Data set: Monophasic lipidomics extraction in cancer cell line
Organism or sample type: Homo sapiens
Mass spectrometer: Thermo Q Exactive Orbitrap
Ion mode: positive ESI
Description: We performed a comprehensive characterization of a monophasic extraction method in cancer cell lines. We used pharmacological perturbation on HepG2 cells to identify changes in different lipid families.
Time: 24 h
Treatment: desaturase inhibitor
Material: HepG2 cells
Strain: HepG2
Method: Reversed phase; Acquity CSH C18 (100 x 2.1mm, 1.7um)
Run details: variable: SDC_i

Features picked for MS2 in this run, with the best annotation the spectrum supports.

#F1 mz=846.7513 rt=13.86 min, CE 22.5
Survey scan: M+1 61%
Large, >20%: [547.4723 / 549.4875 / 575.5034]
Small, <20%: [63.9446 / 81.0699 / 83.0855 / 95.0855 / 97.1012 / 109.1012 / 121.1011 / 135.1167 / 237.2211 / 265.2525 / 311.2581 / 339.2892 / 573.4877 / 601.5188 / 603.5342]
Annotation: Peaks explained: 575.5034 C37H67O4+, 547.4723 C35H63O4+. [M+NH4]+ of TG 50:3, C53H96O6 (rule-based lipid annotation).

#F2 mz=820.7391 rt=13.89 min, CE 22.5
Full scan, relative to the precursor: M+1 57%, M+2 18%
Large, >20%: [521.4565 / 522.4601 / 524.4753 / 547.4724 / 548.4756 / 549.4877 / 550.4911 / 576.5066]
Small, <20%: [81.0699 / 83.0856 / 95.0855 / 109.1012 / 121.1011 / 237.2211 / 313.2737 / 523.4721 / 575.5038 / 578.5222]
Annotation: Assigned ions: 575.5038 C37H67O4+, 549.4877 C35H65O4+, 547.4724 C35H63O4+, 521.4565 C33H61O4+. Level 3: TG 48:2 | C51H94O6 | [M+NH4]+.

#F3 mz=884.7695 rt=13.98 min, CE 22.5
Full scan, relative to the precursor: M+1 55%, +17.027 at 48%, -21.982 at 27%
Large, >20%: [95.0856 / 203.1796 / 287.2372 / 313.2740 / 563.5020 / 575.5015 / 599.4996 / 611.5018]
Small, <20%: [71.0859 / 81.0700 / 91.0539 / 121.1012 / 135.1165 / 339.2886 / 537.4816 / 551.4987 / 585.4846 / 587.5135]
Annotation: Assigned ions: 611.5018 C40H67O4+, 563.5020 C36H67O4+, 203.1796 C15H23+. Lipid: TG 53:5 (C56H98O6, [M+NH4]+).

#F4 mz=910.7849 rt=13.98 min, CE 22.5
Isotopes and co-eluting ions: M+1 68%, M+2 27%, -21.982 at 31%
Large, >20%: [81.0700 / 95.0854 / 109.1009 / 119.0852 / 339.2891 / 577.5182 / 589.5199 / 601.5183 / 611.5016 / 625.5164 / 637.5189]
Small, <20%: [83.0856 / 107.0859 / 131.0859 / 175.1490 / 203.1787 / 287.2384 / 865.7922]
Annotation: Fragment formulas: 637.5189 C42H69O4+, 625.5164 C41H69O4+, 611.5016 C40H67O4+, 589.5199 C38H69O4+, 577.5182 C37H69O4+, 109.1009 C8H13+. [M+NH4]+ of TG 55:6, C58H100O6 (rule-based lipid annotation). Only the total of carbons and double bonds is known.

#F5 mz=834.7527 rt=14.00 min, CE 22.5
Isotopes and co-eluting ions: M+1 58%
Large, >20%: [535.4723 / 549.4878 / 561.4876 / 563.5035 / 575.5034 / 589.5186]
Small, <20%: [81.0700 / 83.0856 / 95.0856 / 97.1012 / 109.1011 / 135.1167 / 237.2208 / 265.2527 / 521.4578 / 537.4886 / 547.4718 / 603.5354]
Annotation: Fragment formulas: 563.5035 C36H67O4+, 535.4723 C34H63O4+. Level 3: TG 49:2 | C52H96O6 | [M+NH4]+. Sum composition; the individual chains are not resolved.

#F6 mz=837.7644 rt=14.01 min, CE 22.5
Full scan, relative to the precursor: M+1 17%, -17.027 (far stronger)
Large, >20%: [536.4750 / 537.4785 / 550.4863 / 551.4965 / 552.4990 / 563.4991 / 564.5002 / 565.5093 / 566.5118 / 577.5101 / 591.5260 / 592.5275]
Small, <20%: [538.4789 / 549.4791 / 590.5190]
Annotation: Ion formula C51H101N2O6+; adduct and structure open. Another ion of the same compound would help confirm this.

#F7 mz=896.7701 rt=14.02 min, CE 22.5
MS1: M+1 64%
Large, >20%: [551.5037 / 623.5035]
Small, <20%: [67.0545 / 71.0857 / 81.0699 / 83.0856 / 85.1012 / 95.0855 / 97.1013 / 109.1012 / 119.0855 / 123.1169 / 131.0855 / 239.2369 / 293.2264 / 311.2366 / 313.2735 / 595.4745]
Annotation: Fragment formulas: 623.5035 C41H67O4+, 551.5037 C35H67O4+, 239.2369 C16H31O+, 95.0855 C7H11+. [M+NH4]+ of TG 54:6, C57H98O6 (rule-based lipid annotation).

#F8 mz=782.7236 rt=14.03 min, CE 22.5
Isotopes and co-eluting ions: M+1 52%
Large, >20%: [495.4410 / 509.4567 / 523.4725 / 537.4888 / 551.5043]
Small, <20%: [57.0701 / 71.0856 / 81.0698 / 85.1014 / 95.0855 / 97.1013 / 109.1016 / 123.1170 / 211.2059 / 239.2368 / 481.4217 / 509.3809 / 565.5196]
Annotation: Assigned ions: 537.4888 C34H65O4+, 509.4567 C32H61O4+. Lipid: TG 45:0 (C48H92O6, [M+NH4]+). Only the total of carbons and double bonds is known.

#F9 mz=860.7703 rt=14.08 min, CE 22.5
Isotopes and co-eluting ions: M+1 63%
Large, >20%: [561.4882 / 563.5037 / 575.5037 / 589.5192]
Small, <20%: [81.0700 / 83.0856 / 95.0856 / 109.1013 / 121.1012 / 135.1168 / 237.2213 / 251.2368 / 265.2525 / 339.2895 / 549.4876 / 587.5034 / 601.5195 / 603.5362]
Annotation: Main product ions: 589.5192 C38H69O4+, 575.5037 C37H67O4+, 561.4882 C36H65O4+. triacylglycerol; TG 51:3; C54H98O6; [M+NH4]+.

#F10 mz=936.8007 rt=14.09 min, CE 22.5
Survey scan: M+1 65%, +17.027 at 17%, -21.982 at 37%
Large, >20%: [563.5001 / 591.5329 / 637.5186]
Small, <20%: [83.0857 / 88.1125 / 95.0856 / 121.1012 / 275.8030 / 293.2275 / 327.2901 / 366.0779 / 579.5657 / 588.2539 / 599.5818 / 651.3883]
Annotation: Assigned ions: 591.5329 C38H71O4+, 563.5001 C36H67O4+. Ion formula probably C60H106NO6+.

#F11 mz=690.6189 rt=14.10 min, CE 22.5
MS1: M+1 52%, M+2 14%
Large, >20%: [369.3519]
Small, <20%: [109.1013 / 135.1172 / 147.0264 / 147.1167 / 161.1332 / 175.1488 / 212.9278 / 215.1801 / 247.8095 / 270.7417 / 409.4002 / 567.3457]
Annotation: Main product ions: 369.3519 C27H45+, 161.1332 C12H17+, 147.1167 C11H15+, 135.1172 C10H15+. Fragments are those of a cholesteryl ester. Mass fits CE 20:4, C47H76O2, as [M+NH4]+.

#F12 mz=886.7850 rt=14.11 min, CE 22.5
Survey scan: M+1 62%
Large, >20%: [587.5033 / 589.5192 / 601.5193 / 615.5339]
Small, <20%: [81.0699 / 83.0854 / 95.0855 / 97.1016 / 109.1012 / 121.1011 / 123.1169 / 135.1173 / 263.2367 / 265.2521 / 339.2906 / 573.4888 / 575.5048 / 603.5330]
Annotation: Lipid: TG 53:4 (C56H100O6, [M+NH4]+).

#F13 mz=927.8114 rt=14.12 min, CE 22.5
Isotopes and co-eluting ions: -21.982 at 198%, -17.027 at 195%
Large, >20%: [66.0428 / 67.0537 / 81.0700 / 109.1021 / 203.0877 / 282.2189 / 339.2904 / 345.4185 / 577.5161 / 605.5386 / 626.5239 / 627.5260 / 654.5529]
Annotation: Ion formula C58H107N2O6+; adduct and structure open. Another ion of the same compound would help confirm this.

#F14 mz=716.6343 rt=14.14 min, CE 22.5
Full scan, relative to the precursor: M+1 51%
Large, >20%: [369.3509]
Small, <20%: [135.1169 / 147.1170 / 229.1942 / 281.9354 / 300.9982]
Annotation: Fragment formulas: 369.3509 C27H45+, 229.1942 C17H25+, 147.1170 C11H15+, 135.1169 C10H15+. Lipid: CE 22:5 (C49H78O2, [M+NH4]+).

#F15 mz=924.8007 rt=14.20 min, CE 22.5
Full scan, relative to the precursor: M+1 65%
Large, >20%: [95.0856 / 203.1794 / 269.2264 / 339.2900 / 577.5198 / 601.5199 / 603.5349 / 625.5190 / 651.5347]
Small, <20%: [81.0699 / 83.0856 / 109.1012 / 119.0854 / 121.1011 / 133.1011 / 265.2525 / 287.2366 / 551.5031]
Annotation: Assigned ions: 625.5190 C41H69O4+, 603.5349 C39H71O4+, 339.2900 C21H39O3+, 203.1794 C15H23+. [M+NH4]+ of TG 56:6, C59H102O6 (rule-based lipid annotation).

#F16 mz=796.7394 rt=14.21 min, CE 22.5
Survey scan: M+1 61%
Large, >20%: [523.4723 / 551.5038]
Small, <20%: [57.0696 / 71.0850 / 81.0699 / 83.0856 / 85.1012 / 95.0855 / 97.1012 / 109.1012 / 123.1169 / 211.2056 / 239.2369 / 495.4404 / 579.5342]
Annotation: [M+NH4]+ of TG 46:0, C49H94O6 (rule-based lipid annotation).

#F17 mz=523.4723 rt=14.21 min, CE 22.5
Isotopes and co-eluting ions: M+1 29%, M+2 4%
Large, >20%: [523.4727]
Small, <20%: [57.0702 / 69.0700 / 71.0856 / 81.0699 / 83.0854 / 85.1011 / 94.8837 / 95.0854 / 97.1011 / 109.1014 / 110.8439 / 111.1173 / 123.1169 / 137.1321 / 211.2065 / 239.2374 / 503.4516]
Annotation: C33H63O4+; most likely C33H64O5 as [M+H-H2O]+. No structure assigned. Class: Glycerolipids.

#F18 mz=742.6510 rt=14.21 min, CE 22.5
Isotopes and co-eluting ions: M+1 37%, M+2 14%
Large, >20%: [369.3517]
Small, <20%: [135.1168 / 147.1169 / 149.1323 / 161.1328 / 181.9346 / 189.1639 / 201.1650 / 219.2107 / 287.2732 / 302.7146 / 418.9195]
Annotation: Fragment formulas: 369.3517 C27H45+, 147.1169 C11H15+, 135.1168 C10H15+. Level 3: CE 24:6 | C51H80O2 | [M+NH4]+.

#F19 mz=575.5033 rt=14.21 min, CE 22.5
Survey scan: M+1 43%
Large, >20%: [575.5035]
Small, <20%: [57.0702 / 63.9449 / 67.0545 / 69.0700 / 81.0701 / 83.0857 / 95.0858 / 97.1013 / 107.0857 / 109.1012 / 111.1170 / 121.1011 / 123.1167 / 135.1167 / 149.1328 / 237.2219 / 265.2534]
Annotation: Ion formula C37H67O4+; adduct and structure open.

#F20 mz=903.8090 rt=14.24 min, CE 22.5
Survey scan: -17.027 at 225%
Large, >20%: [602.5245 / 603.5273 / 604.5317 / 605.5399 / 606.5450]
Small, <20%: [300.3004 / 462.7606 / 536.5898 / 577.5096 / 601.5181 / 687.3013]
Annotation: Ion formula C56H107N2O6+; adduct and structure open. Another ion of the same compound would help confirm this.

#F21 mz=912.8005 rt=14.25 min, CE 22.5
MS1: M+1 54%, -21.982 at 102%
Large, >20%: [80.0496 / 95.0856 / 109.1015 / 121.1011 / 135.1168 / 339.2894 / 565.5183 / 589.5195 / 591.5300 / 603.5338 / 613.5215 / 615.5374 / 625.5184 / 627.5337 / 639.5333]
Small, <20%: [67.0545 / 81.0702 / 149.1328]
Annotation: Peaks explained: 613.5215 C40H69O4+, 603.5338 C39H71O4+, 339.2894 C21H39O3+. Ion formula C58H106NO6+; adduct and structure open. Class: Glycerolipids.

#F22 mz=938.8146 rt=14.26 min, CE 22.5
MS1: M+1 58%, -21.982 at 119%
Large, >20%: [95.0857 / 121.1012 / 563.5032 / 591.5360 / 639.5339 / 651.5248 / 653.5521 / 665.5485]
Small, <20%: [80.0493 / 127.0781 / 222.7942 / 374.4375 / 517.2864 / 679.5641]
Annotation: Assigned ions: 653.5521 C43H73O4+, 639.5339 C42H71O4+, 563.5032 C36H67O4+, 95.0857 C7H11+. Ion formula C60H108NO6+; adduct and structure open. Class: Glycerolipids.

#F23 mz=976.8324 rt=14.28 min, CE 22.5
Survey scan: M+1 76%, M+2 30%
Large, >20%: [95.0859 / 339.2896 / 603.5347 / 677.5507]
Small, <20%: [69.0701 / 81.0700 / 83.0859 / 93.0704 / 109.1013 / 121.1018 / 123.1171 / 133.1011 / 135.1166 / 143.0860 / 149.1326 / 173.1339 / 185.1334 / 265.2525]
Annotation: Peaks explained: 677.5507 C45H73O4+, 603.5347 C39H71O4+, 339.2896 C21H39O3+. triacylglycerol; TG 60:8; C63H106O6; [M+NH4]+. Sum composition; the individual chains are not resolved.

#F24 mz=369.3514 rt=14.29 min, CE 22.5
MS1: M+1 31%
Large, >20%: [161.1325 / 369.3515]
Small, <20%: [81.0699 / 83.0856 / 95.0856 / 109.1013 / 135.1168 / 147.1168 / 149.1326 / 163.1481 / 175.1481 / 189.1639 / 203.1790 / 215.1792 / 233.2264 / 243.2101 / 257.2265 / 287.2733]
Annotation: Assigned ions: 161.1325 C12H17+, 135.1168 C10H15+. Ion formula C27H45+; adduct and structure open. Class: Steroids and steroid derivatives. May be an in-source fragment.

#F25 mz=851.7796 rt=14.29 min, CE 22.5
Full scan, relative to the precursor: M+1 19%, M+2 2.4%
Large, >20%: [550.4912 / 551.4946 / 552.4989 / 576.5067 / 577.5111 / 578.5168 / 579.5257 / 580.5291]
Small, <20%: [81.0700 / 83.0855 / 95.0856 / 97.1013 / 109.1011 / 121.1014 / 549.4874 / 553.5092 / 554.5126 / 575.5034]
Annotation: Ion formula C52H103N2O6+; adduct and structure open. Another ion of the same compound would help confirm this.

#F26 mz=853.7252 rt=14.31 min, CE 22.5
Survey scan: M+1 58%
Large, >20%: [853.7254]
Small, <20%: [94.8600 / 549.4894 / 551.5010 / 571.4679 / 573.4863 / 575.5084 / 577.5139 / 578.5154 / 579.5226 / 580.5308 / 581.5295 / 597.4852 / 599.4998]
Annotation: Peaks explained: 597.4852 C37H66NaO4+, 571.4679 C35H64NaO4+, 549.4894 C35H65O4+. C53H98NaO6+; most likely C53H98O6 as [M+Na]+. No structure assigned. Class: Glycerolipids.

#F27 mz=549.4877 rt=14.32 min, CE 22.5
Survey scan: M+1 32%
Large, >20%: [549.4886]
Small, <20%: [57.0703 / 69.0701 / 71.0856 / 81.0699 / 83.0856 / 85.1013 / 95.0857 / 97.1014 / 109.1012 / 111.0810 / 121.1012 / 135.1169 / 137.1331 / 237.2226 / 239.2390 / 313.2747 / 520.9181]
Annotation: Peaks explained: 313.2747 C19H37O3+, 95.0857 C7H11+, 83.0856 C6H11+. C35H65O4+; most likely C35H66O5 as [M+H-H2O]+. No structure assigned. Class: Glycerolipids.

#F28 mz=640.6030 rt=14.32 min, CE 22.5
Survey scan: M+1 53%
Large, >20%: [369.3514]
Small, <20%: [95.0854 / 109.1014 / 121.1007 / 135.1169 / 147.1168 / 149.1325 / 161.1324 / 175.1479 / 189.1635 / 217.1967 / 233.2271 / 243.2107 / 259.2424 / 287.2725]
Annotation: Peaks explained: 369.3514 C27H45+, 161.1324 C12H17+. cholesteryl ester; CE 16:1; C43H74O2; [M+NH4]+.

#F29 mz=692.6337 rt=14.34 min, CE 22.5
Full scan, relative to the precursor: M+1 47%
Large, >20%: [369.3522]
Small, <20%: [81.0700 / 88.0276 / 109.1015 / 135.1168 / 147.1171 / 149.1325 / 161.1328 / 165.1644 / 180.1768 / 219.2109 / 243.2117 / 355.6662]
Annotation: Main product ions: 369.3522 C27H45+, 243.2117 C18H27+, 161.1328 C12H17+, 149.1325 C11H17+. Level 3: CE 20:3 | C47H78O2 | [M+NH4]+.
